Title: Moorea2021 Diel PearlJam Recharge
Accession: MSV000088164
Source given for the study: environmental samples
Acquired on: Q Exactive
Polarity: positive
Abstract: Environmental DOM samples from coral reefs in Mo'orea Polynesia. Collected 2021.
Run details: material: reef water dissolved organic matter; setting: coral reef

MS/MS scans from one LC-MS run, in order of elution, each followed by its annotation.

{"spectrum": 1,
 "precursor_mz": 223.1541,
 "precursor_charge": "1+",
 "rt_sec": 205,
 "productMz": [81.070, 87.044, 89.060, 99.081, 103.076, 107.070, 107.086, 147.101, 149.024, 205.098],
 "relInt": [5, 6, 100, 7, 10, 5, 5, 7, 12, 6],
 "ann": ["C6H9+", "C4H7O2+", "C4H9O2+", "C6H11O+", "C5H11O2+", "C4H11O3+", "C8H11+", "C7H15O3+ (C3H8O2 lost)", "", ""]}
Result: Likely formula C10H22O5 ([M+H]+, ion C10H23O5+). Likely class: Organooxygen compounds. Estimated probability 0.97.

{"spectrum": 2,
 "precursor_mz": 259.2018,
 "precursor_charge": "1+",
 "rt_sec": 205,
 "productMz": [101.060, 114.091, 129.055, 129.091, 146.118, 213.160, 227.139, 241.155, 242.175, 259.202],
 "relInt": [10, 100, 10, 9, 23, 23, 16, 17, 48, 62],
 "ann": ["C5H9O2+", "C6H12NO+", "C6H9O3+", "C7H13O2+", "C7H16NO2+", "C11H21N2O2+ (C2H6O lost)", "", "", "C13H24NO3+ (NH3 lost)", "precursor"]}
Result: Likely formula C13H26N2O3 ([M+H]+, ion C13H27N2O3+). Estimated probability 0.99.

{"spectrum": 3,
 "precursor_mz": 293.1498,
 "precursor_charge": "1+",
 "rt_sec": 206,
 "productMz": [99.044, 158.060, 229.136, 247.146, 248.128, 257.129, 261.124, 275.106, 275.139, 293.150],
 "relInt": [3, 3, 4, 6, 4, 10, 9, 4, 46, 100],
 "ann": ["C5H7O2+", "C10H8NO+", "", "", "C14H18NO3+ (CH3NO lost)", "C15H17N2O2+ (2 H2O lost)", "C14H17N2O3+ (CH4O lost)", "", "C15H19N2O3+ (H2O lost)", "precursor"]}
Result: Composition C15H21N2O4+; not identified further. Estimated probability 1.00.
